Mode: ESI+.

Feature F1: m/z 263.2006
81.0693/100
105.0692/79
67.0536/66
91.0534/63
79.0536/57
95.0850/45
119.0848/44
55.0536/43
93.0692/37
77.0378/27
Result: Composition C17H27O2+; not identified further. Elutes at 4.6 min.
Peaks:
  119.0848: C9H11+ (loss of C8H16O2)
  105.0692: C8H9+ (loss of C9H18O2)
  95.0850: C7H11+ (loss of C10H16O2)
  93.0692: C7H9+ (loss of C10H18O2)
  91.0534: C7H7+ (loss of C10H20O2)
  81.0693: C6H9+ (loss of C11H18O2)
  79.0536: C6H7+ (loss of C11H20O2)
  77.0378: C6H5+ (loss of C11H22O2)
  67.0536: C5H7+ (loss of C12H20O2)
  55.0536: C4H7+

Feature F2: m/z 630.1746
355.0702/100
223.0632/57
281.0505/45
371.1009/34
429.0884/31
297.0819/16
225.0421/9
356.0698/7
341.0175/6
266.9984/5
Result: Not annotated. Elutes at 4.7 min.

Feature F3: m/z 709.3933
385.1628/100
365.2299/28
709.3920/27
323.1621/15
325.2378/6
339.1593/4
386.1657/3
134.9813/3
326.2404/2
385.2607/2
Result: Unassigned. Elutes at 5.7 min.

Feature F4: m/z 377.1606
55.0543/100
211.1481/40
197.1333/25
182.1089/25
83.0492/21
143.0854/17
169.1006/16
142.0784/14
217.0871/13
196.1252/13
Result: Ion C20H25O7+, likely [M+H]+ of C20H24O7; structure open. Elutes at 2.4 min.
Peaks:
  211.1481: C16H19+ (loss of C4H6O7)
  196.1252: C15H16+•
  182.1089: C14H14+•
  169.1006: C13H13+
  143.0854: C11H11+
  83.0492: C5H7O+
  55.0543: C4H7+

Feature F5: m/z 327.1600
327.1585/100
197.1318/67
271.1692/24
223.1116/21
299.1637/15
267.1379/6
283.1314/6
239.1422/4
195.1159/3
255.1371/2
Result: Best ion formula, uncertain: C20H23O4+. Elutes at 2.4 min.
Peaks:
  327.1585: C20H23O4+ precursor
  299.1637: C19H23O3+ (loss of CO)
  283.1314: C18H19O3+ (loss of C2H4O)
  271.1692: C18H23O2+ (loss of C2O2)
  267.1379: C18H19O2+ (loss of C2H4O2)
  239.1422: C17H19O+ (loss of C3H4O3)
  223.1116: C16H15O+ (loss of C4H8O3)
  197.1318: C15H17+ (loss of C5H6O4)
  195.1159: C15H15+ (loss of C5H8O4)

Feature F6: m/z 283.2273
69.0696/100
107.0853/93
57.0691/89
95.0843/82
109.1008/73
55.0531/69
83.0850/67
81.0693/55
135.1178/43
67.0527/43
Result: Composition C17H31O3+; not identified further. Elutes at 4.9 min.
Peaks:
  109.1008: C8H13+ (loss of C9H18O3)
  107.0853: C8H11+ (loss of C9H20O3)
  95.0843: C7H11+ (loss of C10H20O3)
  83.0850: C6H11+
  81.0693: C6H9+
  69.0696: C5H9+
  57.0691: C4H9+
  55.0531: C4H7+

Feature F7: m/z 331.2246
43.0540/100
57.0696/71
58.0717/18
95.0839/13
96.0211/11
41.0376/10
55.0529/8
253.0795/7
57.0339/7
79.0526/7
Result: Ion C19H32NaO3+, likely [M+Na]+ of C19H32O3; structure open. This ion alone may not settle the call. Elutes at 4.4 min.
Peaks:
  96.0211: C5H4O2+•
  57.0696: C4H9+
  57.0339: C3H5O+
  43.0540: C3H7+
  41.0376: C3H5+

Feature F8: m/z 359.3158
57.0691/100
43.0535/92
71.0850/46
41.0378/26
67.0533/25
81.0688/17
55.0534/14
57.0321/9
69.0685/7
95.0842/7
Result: Ion C21H43O4+, likely [M+H]+ of C21H42O4; structure open. Class: Glycerolipids. Elutes at 5.3 min.
Peaks:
  81.0688: C6H9+
  71.0850: C5H11+
  67.0533: C5H7+
  57.0691: C4H9+
  55.0534: C4H7+
  43.0535: C3H7+
  41.0378: C3H5+

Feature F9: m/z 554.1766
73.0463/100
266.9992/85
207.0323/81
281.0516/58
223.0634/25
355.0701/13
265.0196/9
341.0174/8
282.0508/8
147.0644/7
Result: No annotation. Elutes at 5.4 min.

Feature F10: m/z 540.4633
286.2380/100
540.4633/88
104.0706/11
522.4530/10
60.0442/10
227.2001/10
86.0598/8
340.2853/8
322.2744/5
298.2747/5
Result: Best ion formula, uncertain: C32H62NO5+. Elutes at 5.9 min.
Peaks:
  540.4633: C32H62NO5+ precursor
  522.4530: C32H60NO4+ (loss of H2O)
  340.2853: C20H38NO3+
  322.2744: C20H36NO2+
  298.2747: C18H36NO2+
  286.2380: C16H32NO3+
  227.2001: C14H27O2+
  104.0706: C4H10NO2+
  86.0598: C4H8NO+
  60.0442: C2H6NO+

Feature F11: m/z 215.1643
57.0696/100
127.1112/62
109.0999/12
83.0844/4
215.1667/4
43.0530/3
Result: Composition C12H23O3+; not identified further. Elutes at 4.5 min.
Peaks:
  127.1112: C8H15O+ (loss of C4H8O2)
  109.0999: C8H13+ (loss of C4H10O3)
  57.0696: C4H9+ (loss of C8H14O3)

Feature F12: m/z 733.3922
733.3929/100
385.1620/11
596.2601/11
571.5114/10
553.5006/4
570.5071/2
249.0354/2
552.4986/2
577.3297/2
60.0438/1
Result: Unassigned. Elutes at 5.9 min.

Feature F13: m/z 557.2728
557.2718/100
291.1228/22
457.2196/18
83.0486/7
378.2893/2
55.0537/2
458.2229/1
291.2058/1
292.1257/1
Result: Ion C29H42NaO9+, likely [M+Na]+ of C29H42O9; structure open. Elutes at 5.2 min.
Peaks:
  557.2718: C29H42NaO9+ precursor
  291.1228: C16H19O5+
  83.0486: C5H7O+
  55.0537: C4H7+

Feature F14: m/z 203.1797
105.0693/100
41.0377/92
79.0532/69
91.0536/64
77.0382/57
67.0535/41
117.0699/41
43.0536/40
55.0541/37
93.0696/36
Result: Composition C15H23+; not identified further. Elutes at 4.0 min.
Peaks:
  117.0699: C9H9+ (loss of C6H14)
  105.0693: C8H9+ (loss of C7H14)
  93.0696: C7H9+ (loss of C8H14)
  91.0536: C7H7+ (loss of C8H16)
  79.0532: C6H7+ (loss of C9H16)
  77.0382: C6H5+ (loss of C9H18)
  67.0535: C5H7+ (loss of C10H16)
  55.0541: C4H7+ (loss of C11H16)
  43.0536: C3H7+ (loss of C12H16)
  41.0377: C3H5+ (loss of C12H18)

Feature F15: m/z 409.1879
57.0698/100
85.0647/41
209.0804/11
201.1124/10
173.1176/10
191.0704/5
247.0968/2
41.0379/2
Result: Best ion formula, uncertain: C21H29O8+. Elutes at 3.4 min.
Peaks:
  209.0804: C11H13O4+
  201.1124: C10H17O4+
  191.0704: C11H11O3+
  173.1176: C9H17O3+
  85.0647: C5H9O+
  57.0698: C4H9+

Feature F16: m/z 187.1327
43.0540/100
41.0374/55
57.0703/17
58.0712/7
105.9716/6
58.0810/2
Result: Composition C10H19O3+; not identified further. Possibly formed in the source. Elutes at 3.8 min.
Peaks:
  57.0703: C4H9+ (loss of C6H10O3)
  43.0540: C3H7+ (loss of C7H12O3)

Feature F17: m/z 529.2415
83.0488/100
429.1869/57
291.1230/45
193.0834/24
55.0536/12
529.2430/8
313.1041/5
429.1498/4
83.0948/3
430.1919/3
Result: Ion C27H38NaO9+, likely [M+Na]+ of C27H38O9; structure open. Elutes at 4.6 min.
Peaks:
  529.2430: C27H38NaO9+ precursor
  429.1869: C22H30NaO7+ (loss of C5H8O2)
  429.1498: C21H26NaO8+ (loss of C6H12O)
  313.1041: C16H18NaO5+
  291.1230: C16H19O5+
  193.0834: C9H14NaO3+
  83.0488: C5H7O+
  55.0536: C4H7+

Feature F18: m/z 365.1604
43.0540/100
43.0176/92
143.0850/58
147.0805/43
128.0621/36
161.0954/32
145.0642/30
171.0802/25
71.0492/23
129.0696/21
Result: Ion C19H25O7+, likely [M+H]+ of C19H24O7; structure open. Elutes at 2.2 min.
Peaks:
  171.0802: C12H11O+ (loss of C7H14O6)
  161.0954: C11H13O+
  147.0805: C10H11O+
  145.0642: C10H9O+
  143.0850: C11H11+
  129.0696: C10H9+
  128.0621: C10H8+•
  71.0492: C4H7O+
  43.0540: C3H7+
  43.0176: C2H3O+

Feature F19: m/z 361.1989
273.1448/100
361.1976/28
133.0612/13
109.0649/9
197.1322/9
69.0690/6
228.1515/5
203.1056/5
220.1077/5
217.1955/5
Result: Ion C19H30NaO5+, likely [M+Na]+ of C19H30O5; structure open. Elutes at 5.0 min.
Peaks:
  361.1976: C19H30NaO5+ precursor
  273.1448: C15H22NaO3+ (loss of C4H8O2)
  217.1955: C16H25+ (loss of C3H5NaO5)
  203.1056: C13H15O2+ (loss of C6H15NaO3)
  197.1322: C15H17+ (loss of C4H13NaO5)
  133.0612: C7H10NaO+
  109.0649: C7H9O+
  69.0690: C5H9+

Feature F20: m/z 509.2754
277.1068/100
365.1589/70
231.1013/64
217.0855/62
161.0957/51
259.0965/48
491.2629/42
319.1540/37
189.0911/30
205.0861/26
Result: Composition C27H41O9+; not identified further. Possibly formed in the source. Elutes at 4.0 min.
Peaks:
  491.2629: C27H39O8+ (loss of H2O)
  365.1589: C19H25O7+ (loss of C8H16O2)
  319.1540: C18H23O5+ (loss of C9H18O4)
  277.1068: C15H17O5+
  259.0965: C15H15O4+
  231.1013: C14H15O3+
  217.0855: C13H13O3+
  205.0861: C12H13O3+
  189.0911: C12H13O2+
  161.0957: C11H13O+

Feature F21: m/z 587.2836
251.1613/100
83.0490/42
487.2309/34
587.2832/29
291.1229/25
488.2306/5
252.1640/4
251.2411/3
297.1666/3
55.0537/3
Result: Ion C30H44NaO10+, likely [M+Na]+ of C30H44O10; structure open. Class: Benzodioxoles. Elutes at 4.8 min.
Peaks:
  587.2832: C30H44NaO10+ precursor
  291.1229: C16H19O5+
  251.1613: C13H24NaO3+
  83.0490: C5H7O+

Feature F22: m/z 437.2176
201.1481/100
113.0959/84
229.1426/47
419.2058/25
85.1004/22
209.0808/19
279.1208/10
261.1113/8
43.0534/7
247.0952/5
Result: Level 4: C23H32O8 | [M+H]+. Elutes at 4.1 min.
Peaks:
  419.2058: C23H31O7+ (loss of H2O)
  279.1208: C15H19O5+ (loss of C8H14O3)
  261.1113: C15H17O4+ (loss of C8H16O4)
  247.0952: C14H15O4+ (loss of C9H18O4)
  229.1426: C12H21O4+
  209.0808: C11H13O4+
  201.1481: C11H21O3+
  113.0959: C7H13O+
  85.1004: C6H13+
  43.0534: C3H7+

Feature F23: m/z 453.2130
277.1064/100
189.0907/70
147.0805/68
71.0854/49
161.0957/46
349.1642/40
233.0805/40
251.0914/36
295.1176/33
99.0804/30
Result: Ion C23H33O9+, likely [M+H]+ of C23H32O9; structure open. Elutes at 2.8 min.
Peaks:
  349.1642: C19H25O6+ (loss of C4H8O3)
  295.1176: C15H19O6+ (loss of C8H14O3)
  277.1064: C15H17O5+ (loss of C8H16O4)
  251.0914: C13H15O5+
  233.0805: C13H13O4+
  189.0907: C12H13O2+
  161.0957: C11H13O+
  147.0805: C10H11O+
  99.0804: C6H11O+
  71.0854: C5H11+

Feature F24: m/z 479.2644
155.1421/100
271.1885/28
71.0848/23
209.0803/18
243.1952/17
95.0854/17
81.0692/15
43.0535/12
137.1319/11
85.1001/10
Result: Best ion formula, uncertain: C26H39O8+. Elutes at 5.1 min.
Peaks:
  271.1885: C15H27O4+
  243.1952: C14H27O3+
  209.0803: C11H13O4+
  155.1421: C10H19O+
  137.1319: C10H17+
  95.0854: C7H11+
  85.1001: C6H13+
  81.0692: C6H9+
  71.0848: C5H11+
  43.0535: C3H7+

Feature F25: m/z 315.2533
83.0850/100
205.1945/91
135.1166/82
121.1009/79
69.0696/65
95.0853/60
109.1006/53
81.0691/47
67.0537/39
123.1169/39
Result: Ion C18H35O4+, likely [M+H]+ of C18H34O4; structure open. Class: Glycerolipids. Elutes at 4.8 min.
Peaks:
  205.1945: C15H25+ (loss of C3H10O4)
  135.1166: C10H15+ (loss of C8H20O4)
  123.1169: C9H15+ (loss of C9H20O4)
  121.1009: C9H13+ (loss of C9H22O4)
  109.1006: C8H13+
  95.0853: C7H11+
  83.0850: C6H11+
  81.0691: C6H9+
  69.0696: C5H9+
  67.0537: C5H7+

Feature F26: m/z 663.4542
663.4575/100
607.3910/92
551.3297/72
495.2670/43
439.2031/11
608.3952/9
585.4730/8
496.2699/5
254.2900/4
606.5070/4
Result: [M+H]+ of C42H63O4P. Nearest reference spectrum Tris(2,4-di-tert-butylphenyl)phosphate, CC(C)(C)c1ccc(OP(=O)(Oc2ccc(C(C)(C)C)cc2C(C)(C)C)Oc2ccc(C(C)(C)C)cc2C(C)(C)C)c(C(C)(C)C)c1; the fit is partial, so an isomer is as likely. Elutes at 8.7 min.
Peaks:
  663.4575: C42H64O4P+ precursor
  607.3910: C38H56O4P+ (loss of C4H8)
  551.3297: C34H48O4P+ (loss of C8H16)
  495.2670: C30H40O4P+ (loss of C12H24)
  439.2031: C26H32O4P+

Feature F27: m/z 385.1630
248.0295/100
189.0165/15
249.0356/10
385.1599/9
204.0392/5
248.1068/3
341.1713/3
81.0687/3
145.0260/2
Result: Ion C20H26NaO6+, likely [M+Na]+ of C20H26O6; structure open. Elutes at 2.2 min.

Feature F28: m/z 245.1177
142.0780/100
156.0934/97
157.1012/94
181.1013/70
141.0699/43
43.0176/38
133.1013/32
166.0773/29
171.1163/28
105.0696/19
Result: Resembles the [M+H]+ spectrum of Pterosin A (Cc1cc2c(c(C)c1CCO)C(=O)C(C)(CO)C2, m/z 249.1485); the precursor differs by -H4. That gives C15H16O3 ([M+H]+). Treat the relationship as a lead only. Elutes at 2.7 min.
Peaks:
  181.1013: C14H13+ (loss of CH2O2 + H2O)
  171.1163: C13H15+ (loss of C2H2O3)
  166.0773: C13H10+•
  157.1012: C12H13+ (loss of C3H4O3)
  156.0934: C12H12+•
  142.0780: C11H10+•
  141.0699: C11H9+ (loss of C4H8O3)
  133.1013: C10H13+ (loss of C5H4O3)
  105.0696: C8H9+ (loss of C7H8O3)

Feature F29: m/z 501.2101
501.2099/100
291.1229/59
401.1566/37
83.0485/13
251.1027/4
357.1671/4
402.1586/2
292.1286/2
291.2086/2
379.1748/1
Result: Ion C25H34NaO9+, likely [M+Na]+ of C25H34O9; structure open. Elutes at 3.9 min.
Peaks:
  501.2099: C25H34NaO9+ precursor
  291.1229: C16H19O5+
  251.1027: C15H16NaO2+
  83.0485: C5H7O+
Possible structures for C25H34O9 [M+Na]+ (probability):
  C=C1C(=O)OC2CC(CO)CCC=C(C(=O)OC)C(OC(=O)C(C)C)C(OC(=O)C(C)=CC)C12 (in silico), p=0.12
  none of these, p=0.88

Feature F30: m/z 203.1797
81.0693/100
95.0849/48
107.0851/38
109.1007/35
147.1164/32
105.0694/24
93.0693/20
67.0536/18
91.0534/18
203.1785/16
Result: Composition C15H23+; not identified further. Elutes at 4.5 min.
Peaks:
  203.1785: C15H23+ precursor
  147.1164: C11H15+ (loss of C4H8)
  109.1007: C8H13+ (loss of C7H10)
  107.0851: C8H11+ (loss of C7H12)
  105.0694: C8H9+ (loss of C7H14)
  95.0849: C7H11+ (loss of C8H12)
  93.0693: C7H9+ (loss of C8H14)
  91.0534: C7H7+ (loss of C8H16)
  81.0693: C6H9+ (loss of C9H14)
  67.0536: C5H7+ (loss of C10H16)

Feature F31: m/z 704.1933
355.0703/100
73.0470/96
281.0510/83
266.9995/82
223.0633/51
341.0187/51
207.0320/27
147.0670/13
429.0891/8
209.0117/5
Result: No confident match or formula. Elutes at 5.6 min.

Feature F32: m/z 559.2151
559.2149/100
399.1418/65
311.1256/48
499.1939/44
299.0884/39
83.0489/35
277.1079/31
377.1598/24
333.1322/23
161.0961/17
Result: Ion C27H36NaO11+, likely [M+Na]+ of C27H36O11; structure open. Class: Carboxylic acids and derivatives. Elutes at 2.4 min.
Peaks:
  559.2149: C27H36NaO11+ precursor
  377.1598: C20H25O7+ (loss of C7H11NaO4)
  333.1322: C18H21O6+
  299.0884: C15H16NaO5+
  277.1079: C15H17O5+
  161.0961: C11H13O+
  83.0489: C5H7O+

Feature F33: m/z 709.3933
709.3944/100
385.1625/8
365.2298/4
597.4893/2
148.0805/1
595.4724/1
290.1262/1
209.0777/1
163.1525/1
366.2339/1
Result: Unknown. Elutes at 5.7 min.

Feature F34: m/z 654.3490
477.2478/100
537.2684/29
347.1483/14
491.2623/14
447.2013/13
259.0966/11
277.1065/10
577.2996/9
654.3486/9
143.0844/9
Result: Ion C33H52NO12+, likely [M+NH4]+ of C33H48O12; structure open. Class: Carboxylic acids and derivatives. Elutes at 3.9 min.
Peaks:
  654.3486: C33H52NO12+ precursor
  577.2996: C31H45O10+ (loss of C2H7NO2)
  537.2684: C28H41O10+ (loss of C5H11NO2)
  491.2623: C27H39O8+ (loss of C6H13NO4)
  477.2478: C26H37O8+ (loss of C7H15NO4)
  447.2013: C24H31O8+
  347.1483: C19H23O6+
  277.1065: C15H17O5+
  259.0966: C15H15O4+
  143.0844: C11H11+
Possible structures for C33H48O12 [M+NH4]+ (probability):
  CC=C(C)C(=O)OC1C(C)=C2C(C1OC(=O)CCCCCC)C(C)(OC(C)=O)CC(OC(=O)CCC)C1(O)C2OC(=O)C1(C)O (in silico), p=0.13
  CC=C(C)C(=O)OC1C(C)=C2C(C1OC(=O)CCCCCCC)C(C)(OC(C)=O)CC(OC(=O)CC)C1(O)C2OC(=O)C1(C)O, p=0.07
  CC=C(C)C(=O)OC1C(C)=C2C(C1OC(=O)CCCCC)C(C)(OC(C)=O)CC(OC(=O)CCC)C1(O)C2OC2OCOC21C, p=0.04
  none of these, p=0.76

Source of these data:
Sample origin: Thapsia garganica
Preparation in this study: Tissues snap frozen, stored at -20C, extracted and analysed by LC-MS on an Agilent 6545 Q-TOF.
Data set: Thapsia Chemical Defense
Repository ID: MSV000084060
